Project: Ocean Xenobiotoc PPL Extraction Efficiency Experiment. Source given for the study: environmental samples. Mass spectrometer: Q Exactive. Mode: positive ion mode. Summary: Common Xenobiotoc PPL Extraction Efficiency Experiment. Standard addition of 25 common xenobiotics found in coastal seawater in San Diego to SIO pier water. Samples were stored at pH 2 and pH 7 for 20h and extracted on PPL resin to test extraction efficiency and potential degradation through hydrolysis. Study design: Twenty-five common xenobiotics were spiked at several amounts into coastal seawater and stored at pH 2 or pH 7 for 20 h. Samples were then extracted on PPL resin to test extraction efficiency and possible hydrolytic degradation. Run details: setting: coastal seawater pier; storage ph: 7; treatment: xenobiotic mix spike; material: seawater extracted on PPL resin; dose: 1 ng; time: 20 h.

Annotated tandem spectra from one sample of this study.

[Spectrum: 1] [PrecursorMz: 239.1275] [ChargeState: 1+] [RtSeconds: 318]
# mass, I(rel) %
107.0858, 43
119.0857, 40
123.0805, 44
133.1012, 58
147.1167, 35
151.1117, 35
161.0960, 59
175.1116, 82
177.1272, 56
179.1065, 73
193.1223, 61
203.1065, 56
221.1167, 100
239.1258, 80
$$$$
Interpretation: Unassigned.

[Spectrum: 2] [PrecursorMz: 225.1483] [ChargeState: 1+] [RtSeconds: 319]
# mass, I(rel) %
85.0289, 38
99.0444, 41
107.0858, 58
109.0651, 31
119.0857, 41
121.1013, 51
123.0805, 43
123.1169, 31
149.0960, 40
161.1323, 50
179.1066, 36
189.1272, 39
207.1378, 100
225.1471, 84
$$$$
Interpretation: No confident match or formula.

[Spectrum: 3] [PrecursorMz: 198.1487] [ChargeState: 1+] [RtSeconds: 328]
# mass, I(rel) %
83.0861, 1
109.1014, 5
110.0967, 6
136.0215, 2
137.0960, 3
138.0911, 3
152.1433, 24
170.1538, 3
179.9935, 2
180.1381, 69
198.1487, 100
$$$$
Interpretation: Composition C11H20NO2+; not identified further.
Fragment ions: 198.1487 C11H20NO2+ precursor; 180.1381 C11H18NO+ loss of H2O; 170.1538 C10H20NO+ loss of CO; 152.1433 C10H18N+ loss of CH2O2; 138.0911 C8H12NO+ loss of C3H8O; 110.0967 C7H12N+ loss of C4H8O2; 109.1014 C8H13+ loss of C3H7NO2

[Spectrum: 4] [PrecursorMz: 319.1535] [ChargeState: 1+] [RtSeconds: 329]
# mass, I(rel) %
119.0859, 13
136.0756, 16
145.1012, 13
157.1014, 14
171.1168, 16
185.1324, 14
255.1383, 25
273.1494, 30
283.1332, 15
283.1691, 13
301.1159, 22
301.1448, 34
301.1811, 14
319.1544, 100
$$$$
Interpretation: Composition C18H23O5+; not identified further.
Fragment ions: 319.1544 C18H23O5+ precursor; 301.1448 C18H21O4+ loss of H2O; 283.1332 C18H19O3+ loss of 2 H2O; 273.1494 C17H21O3+ loss of CH2O2; 255.1383 C17H19O2+ loss of CH2O2 + H2O; 185.1324 C14H17+; 171.1168 C13H15+; 157.1014 C12H13+; 119.0859 C9H11+

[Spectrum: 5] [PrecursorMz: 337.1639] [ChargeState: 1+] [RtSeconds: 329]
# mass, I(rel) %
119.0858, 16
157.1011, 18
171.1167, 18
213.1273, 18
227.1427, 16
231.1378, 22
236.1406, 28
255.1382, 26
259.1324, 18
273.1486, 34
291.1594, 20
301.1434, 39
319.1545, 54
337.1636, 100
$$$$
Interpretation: Likely formula C18H24O6 ([M+H]+, ion C18H25O6+).
Fragment ions: 337.1636 C18H25O6+ precursor; 319.1545 C18H23O5+ loss of H2O; 301.1434 C18H21O4+ loss of 2 H2O; 291.1594 C17H23O4+ loss of CH2O2; 273.1486 C17H21O3+ loss of CH2O2 + H2O; 259.1324 C16H19O3+ loss of C2H6O3; 255.1382 C17H19O2+ loss of CH6O4; 236.1406 C14H20O3+•; 231.1378 C15H19O2+; 227.1427 C16H19O+; 213.1273 C15H17O+; 171.1167 C13H15+; 157.1011 C12H13+; 119.0858 C9H11+

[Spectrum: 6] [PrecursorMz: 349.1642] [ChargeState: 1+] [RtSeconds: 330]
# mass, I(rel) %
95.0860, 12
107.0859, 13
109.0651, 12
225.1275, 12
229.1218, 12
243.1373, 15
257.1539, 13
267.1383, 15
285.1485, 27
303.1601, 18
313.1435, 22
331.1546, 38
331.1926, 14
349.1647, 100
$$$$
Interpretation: Likely formula C19H24O6 ([M+H]+, ion C19H25O6+).
Fragment ions: 349.1647 C19H25O6+ precursor; 331.1546 C19H23O5+ loss of H2O; 313.1435 C19H21O4+ loss of 2 H2O; 303.1601 C18H23O4+ loss of CH2O2; 285.1485 C18H21O3+ loss of CH2O2 + H2O; 267.1383 C18H19O2+ loss of CH6O4; 257.1539 C17H21O2+ loss of C2H4O4; 229.1218 C15H17O2+; 225.1275 C16H17O+; 109.0651 C7H9O+; 107.0859 C8H11+; 95.0860 C7H11+

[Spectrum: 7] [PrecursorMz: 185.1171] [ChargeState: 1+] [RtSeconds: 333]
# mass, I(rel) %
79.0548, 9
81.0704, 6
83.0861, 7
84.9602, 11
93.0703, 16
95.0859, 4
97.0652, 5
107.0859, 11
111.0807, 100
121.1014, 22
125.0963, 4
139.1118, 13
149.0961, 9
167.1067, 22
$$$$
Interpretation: Likely formula C10H16O3 ([M+H]+, ion C10H17O3+).
Fragment ions: 167.1067 C10H15O2+ loss of H2O; 149.0961 C10H13O+ loss of 2 H2O; 139.1118 C9H15O+ loss of CH2O2; 111.0807 C7H11O+ loss of C3H6O2; 107.0859 C8H11+ loss of C2H6O3; 97.0652 C6H9O+ loss of C4H8O2; 93.0703 C7H9+ loss of C3H8O3; 83.0861 C6H11+; 81.0704 C6H9+; 79.0548 C6H7+

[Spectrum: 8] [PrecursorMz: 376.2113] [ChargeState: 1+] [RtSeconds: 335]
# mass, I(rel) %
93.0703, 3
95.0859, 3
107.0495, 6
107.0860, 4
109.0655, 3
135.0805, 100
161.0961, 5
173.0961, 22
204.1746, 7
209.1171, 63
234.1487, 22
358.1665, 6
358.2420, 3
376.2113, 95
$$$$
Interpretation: Composition C21H30NO5+; not identified further. Class: Benzene and substituted derivatives.
Fragment ions: 376.2113 C21H30NO5+ precursor; 234.1487 C14H20NO2+; 209.1171 C12H17O3+; 204.1746 C14H22N+; 173.0961 C12H13O+; 161.0961 C11H13O+; 135.0805 C9H11O+; 107.0495 C7H7O+

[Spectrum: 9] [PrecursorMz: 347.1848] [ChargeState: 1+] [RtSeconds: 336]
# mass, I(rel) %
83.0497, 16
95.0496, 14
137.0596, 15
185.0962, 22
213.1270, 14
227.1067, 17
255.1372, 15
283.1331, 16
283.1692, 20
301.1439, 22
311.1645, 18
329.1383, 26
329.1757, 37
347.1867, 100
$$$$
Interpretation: Composition C20H27O5+; not identified further.
Fragment ions: 347.1867 C20H27O5+ precursor; 329.1757 C20H25O4+ loss of H2O; 311.1645 C20H23O3+ loss of 2 H2O; 301.1439 C18H21O4+ loss of C2H6O; 283.1692 C19H23O2+ loss of CH2O2 + H2O; 283.1331 C18H19O3+ loss of C2H8O2; 227.1067 C15H15O2+; 213.1270 C15H17O+; 185.0962 C13H13O+; 137.0596 C8H9O2+; 95.0496 C6H7O+; 83.0497 C5H7O+

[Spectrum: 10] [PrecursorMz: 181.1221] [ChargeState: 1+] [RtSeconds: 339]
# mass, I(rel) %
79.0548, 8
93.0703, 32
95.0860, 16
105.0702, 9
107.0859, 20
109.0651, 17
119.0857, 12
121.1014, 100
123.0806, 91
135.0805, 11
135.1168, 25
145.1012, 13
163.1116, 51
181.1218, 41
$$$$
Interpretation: Composition C11H17O2+; not identified further.
Fragment ions: 181.1218 C11H17O2+ precursor; 163.1116 C11H15O+ loss of H2O; 135.1168 C10H15+ loss of CH2O2; 135.0805 C9H11O+ loss of C2H6O; 119.0857 C9H11+ loss of C2H6O2; 109.0651 C7H9O+ loss of C4H8O; 107.0859 C8H11+ loss of C3H6O2; 105.0702 C8H9+ loss of C3H8O2; 95.0860 C7H11+ loss of C4H6O2; 93.0703 C7H9+ loss of C4H8O2; 79.0548 C6H7+

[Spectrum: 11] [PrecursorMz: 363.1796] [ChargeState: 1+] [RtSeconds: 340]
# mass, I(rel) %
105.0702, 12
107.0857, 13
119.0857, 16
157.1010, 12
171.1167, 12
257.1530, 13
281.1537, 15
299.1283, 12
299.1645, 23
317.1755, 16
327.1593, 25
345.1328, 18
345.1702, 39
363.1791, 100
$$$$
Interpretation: Likely formula C20H26O6 ([M+H]+, ion C20H27O6+).
Fragment ions: 363.1791 C20H27O6+ precursor; 345.1702 C20H25O5+ loss of H2O; 327.1593 C20H23O4+ loss of 2 H2O; 317.1755 C19H25O4+ loss of CH2O2; 299.1645 C19H23O3+ loss of CH2O2 + H2O; 299.1283 C18H19O4+ loss of C2H8O2; 281.1537 C19H21O2+ loss of CH6O4; 171.1167 C13H15+; 157.1010 C12H13+; 119.0857 C9H11+; 107.0857 C8H11+; 105.0702 C8H9+

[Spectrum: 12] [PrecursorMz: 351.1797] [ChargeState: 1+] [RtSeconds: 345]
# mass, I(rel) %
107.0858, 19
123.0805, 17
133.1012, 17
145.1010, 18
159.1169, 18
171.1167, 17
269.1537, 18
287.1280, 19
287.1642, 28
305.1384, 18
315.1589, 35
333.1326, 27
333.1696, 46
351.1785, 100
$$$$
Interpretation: No annotation.

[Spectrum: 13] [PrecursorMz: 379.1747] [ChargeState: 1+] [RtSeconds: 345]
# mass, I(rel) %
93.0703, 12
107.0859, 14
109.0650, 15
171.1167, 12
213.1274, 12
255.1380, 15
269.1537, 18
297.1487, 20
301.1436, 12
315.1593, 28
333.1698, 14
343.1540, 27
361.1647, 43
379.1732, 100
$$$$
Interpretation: Unassigned.

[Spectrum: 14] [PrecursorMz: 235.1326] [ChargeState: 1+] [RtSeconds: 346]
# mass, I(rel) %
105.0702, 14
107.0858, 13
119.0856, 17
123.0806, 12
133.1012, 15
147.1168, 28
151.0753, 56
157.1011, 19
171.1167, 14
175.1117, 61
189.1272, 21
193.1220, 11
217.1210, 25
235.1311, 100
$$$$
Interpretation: No annotation.

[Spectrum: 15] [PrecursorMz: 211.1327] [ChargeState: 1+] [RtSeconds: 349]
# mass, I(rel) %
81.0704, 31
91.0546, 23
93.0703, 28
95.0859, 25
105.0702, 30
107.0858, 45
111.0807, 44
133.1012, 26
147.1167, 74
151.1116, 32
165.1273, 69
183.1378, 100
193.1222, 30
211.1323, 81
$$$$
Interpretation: Composition C12H19O3+; not identified further.
Fragment ions: 211.1323 C12H19O3+ precursor; 193.1222 C12H17O2+ loss of H2O; 183.1378 C11H19O2+ loss of CO; 165.1273 C11H17O+ loss of CH2O2; 151.1116 C10H15O+ loss of C2H4O2; 147.1167 C11H15+ loss of CH2O2 + H2O; 111.0807 C7H11O+; 107.0858 C8H11+; 105.0702 C8H9+; 95.0859 C7H11+; 93.0703 C7H9+; 91.0546 C7H7+; 81.0704 C6H9+

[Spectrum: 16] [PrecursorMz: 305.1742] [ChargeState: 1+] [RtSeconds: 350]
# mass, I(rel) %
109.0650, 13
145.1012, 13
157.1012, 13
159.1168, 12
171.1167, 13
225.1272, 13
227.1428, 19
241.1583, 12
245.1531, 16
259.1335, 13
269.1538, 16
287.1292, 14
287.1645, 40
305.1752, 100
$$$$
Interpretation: Composition C18H25O4+; not identified further.
Fragment ions: 305.1752 C18H25O4+ precursor; 287.1645 C18H23O3+ loss of H2O; 269.1538 C18H21O2+ loss of 2 H2O; 259.1335 C16H19O3+ loss of C2H6O; 245.1531 C16H21O2+ loss of C2H4O2; 241.1583 C17H21O+ loss of CH2O2 + H2O; 227.1428 C16H19O+ loss of C2H6O3; 225.1272 C16H17O+ loss of C2H8O3; 171.1167 C13H15+; 159.1168 C12H15+; 157.1012 C12H13+; 109.0650 C7H9O+

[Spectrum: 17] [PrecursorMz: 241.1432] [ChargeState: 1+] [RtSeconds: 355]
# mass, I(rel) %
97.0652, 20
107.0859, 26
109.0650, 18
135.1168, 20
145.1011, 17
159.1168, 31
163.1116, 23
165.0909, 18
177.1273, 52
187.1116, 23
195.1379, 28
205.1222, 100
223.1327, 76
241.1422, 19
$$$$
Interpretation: Composition C13H21O4+; not identified further.
Fragment ions: 241.1422 C13H21O4+ precursor; 223.1327 C13H19O3+ loss of H2O; 205.1222 C13H17O2+ loss of 2 H2O; 195.1379 C12H19O2+ loss of CH2O2; 187.1116 C13H15O+ loss of 3 H2O; 177.1273 C12H17O+ loss of CH2O2 + H2O; 165.0909 C10H13O2+ loss of C3H8O2; 163.1116 C11H15O+ loss of C2H6O3; 159.1168 C12H15+ loss of CH6O4; 135.1168 C10H15+; 109.0650 C7H9O+; 107.0859 C8H11+; 97.0652 C6H9O+

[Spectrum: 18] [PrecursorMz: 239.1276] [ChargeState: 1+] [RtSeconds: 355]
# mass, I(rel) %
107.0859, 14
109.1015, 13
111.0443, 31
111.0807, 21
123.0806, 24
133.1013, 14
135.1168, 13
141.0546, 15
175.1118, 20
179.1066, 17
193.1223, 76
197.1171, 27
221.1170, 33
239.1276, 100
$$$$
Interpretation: Likely formula C13H18O4 ([M+H]+, ion C13H19O4+).
Fragment ions: 239.1276 C13H19O4+ precursor; 221.1170 C13H17O3+ loss of H2O; 197.1171 C11H17O3+ loss of C2H2O; 193.1223 C12H17O2+ loss of CH2O2; 179.1066 C11H15O2+ loss of C2H4O2; 175.1118 C12H15O+ loss of CH2O2 + H2O; 141.0546 C7H9O3+ loss of C6H10O; 135.1168 C10H15+; 111.0807 C7H11O+; 111.0443 C6H7O2+; 109.1015 C8H13+; 107.0859 C8H11+

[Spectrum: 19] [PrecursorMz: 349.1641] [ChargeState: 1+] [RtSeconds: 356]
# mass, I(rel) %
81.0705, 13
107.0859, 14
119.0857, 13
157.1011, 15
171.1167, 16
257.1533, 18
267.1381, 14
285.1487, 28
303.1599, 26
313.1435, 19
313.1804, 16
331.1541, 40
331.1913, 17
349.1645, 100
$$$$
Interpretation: Composition C19H25O6+; not identified further.
Fragment ions: 349.1645 C19H25O6+ precursor; 331.1541 C19H23O5+ loss of H2O; 313.1435 C19H21O4+ loss of 2 H2O; 303.1599 C18H23O4+ loss of CH2O2; 285.1487 C18H21O3+ loss of CH2O2 + H2O; 267.1381 C18H19O2+ loss of CH6O4; 257.1533 C17H21O2+ loss of C2H4O4; 171.1167 C13H15+; 157.1011 C12H13+; 119.0857 C9H11+; 107.0859 C8H11+; 81.0705 C6H9+

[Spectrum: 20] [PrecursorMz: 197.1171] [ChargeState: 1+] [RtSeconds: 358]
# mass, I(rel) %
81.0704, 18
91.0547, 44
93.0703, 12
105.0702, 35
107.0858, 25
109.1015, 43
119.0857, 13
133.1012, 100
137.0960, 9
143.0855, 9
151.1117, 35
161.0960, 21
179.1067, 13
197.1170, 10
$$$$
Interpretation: Composition C11H17O3+; not identified further.
Fragment ions: 197.1170 C11H17O3+ precursor; 179.1067 C11H15O2+ loss of H2O; 161.0960 C11H13O+ loss of 2 H2O; 151.1117 C10H15O+ loss of CH2O2; 143.0855 C11H11+ loss of 3 H2O; 137.0960 C9H13O+ loss of C2H4O2; 119.0857 C9H11+ loss of C2H6O3; 109.1015 C8H13+ loss of C3H4O3; 107.0858 C8H11+ loss of C3H6O3; 105.0702 C8H9+ loss of C3H8O3; 93.0703 C7H9+; 91.0547 C7H7+; 81.0704 C6H9+

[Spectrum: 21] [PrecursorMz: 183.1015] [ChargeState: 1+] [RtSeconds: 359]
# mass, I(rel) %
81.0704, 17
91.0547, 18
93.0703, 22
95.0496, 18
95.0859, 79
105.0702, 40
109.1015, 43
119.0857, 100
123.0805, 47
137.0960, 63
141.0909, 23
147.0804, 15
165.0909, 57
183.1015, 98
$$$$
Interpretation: Composition C10H15O3+; not identified further.
Fragment ions: 183.1015 C10H15O3+ precursor; 165.0909 C10H13O2+ loss of H2O; 147.0804 C10H11O+ loss of 2 H2O; 141.0909 C8H13O2+ loss of C2H2O; 137.0960 C9H13O+ loss of CH2O2; 119.0857 C9H11+ loss of CH2O2 + H2O; 109.1015 C8H13+ loss of C2H2O3; 105.0702 C8H9+ loss of C2H6O3; 95.0859 C7H11+ loss of C3H4O3; 95.0496 C6H7O+ loss of C4H8O2; 93.0703 C7H9+ loss of C3H6O3; 91.0547 C7H7+ loss of C3H8O3; 81.0704 C6H9+

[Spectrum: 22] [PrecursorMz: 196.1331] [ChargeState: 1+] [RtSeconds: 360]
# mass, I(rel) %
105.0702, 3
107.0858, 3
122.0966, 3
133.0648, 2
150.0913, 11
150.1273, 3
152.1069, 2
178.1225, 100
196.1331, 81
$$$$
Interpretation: Composition C11H18NO2+; not identified further.
Fragment ions: 196.1331 C11H18NO2+ precursor; 178.1225 C11H16NO+ loss of H2O; 150.0913 C9H12NO+ loss of C2H6O

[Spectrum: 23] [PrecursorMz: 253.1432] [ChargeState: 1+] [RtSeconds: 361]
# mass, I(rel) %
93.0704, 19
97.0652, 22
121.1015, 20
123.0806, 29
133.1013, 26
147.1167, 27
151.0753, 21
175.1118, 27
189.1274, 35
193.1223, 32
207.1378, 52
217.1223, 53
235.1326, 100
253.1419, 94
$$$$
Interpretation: Not annotated.

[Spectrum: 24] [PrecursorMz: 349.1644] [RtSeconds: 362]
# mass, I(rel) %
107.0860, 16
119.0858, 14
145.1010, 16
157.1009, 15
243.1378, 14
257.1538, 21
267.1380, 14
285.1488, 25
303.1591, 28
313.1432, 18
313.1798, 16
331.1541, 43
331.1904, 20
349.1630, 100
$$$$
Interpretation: Unknown.

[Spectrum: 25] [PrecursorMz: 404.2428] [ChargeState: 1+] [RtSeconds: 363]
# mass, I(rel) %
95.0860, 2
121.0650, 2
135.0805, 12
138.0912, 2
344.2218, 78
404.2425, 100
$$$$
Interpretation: Likely formula C23H33NO5 ([M+H]+, ion C23H34NO5+).
Fragment ions: 404.2425 C23H34NO5+ precursor; 344.2218 C21H30NO3+ loss of C2H4O2; 135.0805 C9H11O+

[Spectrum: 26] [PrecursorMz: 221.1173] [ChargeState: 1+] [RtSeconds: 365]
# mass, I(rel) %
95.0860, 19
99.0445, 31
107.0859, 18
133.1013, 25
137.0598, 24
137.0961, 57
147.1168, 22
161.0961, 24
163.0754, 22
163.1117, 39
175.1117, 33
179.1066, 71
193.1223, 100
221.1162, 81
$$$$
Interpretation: Composition C13H17O3+; not identified further.
Fragment ions: 221.1162 C13H17O3+ precursor; 193.1223 C12H17O2+ loss of CO; 179.1066 C11H15O2+ loss of C2H2O; 175.1117 C12H15O+ loss of CH2O2; 163.1117 C11H15O+ loss of C2H2O2; 163.0754 C10H11O2+ loss of C3H6O; 161.0961 C11H13O+ loss of C2H4O2; 147.1168 C11H15+ loss of C2H2O3; 137.0961 C9H13O+ loss of C4H4O2; 137.0598 C8H9O2+ loss of C5H8O; 107.0859 C8H11+; 99.0445 C5H7O2+; 95.0860 C7H11+

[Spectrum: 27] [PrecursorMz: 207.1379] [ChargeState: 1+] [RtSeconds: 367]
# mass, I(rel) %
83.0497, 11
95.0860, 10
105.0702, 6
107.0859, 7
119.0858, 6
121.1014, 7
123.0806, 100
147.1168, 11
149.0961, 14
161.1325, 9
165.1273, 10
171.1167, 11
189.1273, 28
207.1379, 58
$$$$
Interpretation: Composition C13H19O2+; not identified further.
Fragment ions: 207.1379 C13H19O2+ precursor; 189.1273 C13H17O+ loss of H2O; 171.1167 C13H15+ loss of 2 H2O; 165.1273 C11H17O+ loss of C2H2O; 161.1325 C12H17+ loss of CH2O2; 149.0961 C10H13O+ loss of C3H6O; 147.1168 C11H15+ loss of C2H4O2; 119.0858 C9H11+ loss of C4H8O2; 107.0859 C8H11+; 105.0702 C8H9+; 95.0860 C7H11+; 83.0497 C5H7O+

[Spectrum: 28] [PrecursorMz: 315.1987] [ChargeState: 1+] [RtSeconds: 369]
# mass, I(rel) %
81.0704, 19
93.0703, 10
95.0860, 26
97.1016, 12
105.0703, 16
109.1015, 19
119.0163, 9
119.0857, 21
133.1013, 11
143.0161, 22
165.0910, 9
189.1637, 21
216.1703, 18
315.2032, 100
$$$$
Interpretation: Unassigned.

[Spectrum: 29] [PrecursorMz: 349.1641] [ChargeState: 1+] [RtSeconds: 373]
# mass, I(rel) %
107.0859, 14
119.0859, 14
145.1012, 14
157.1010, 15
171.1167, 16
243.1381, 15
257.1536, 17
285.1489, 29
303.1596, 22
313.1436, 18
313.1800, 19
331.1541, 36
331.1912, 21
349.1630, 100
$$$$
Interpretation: No confident match or formula.

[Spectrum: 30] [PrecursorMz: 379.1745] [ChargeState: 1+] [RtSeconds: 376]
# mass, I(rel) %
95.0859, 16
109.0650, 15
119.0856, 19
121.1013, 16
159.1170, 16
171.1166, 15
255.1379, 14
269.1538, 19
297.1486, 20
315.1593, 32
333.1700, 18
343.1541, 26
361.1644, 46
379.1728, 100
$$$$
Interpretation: No confident match or formula.
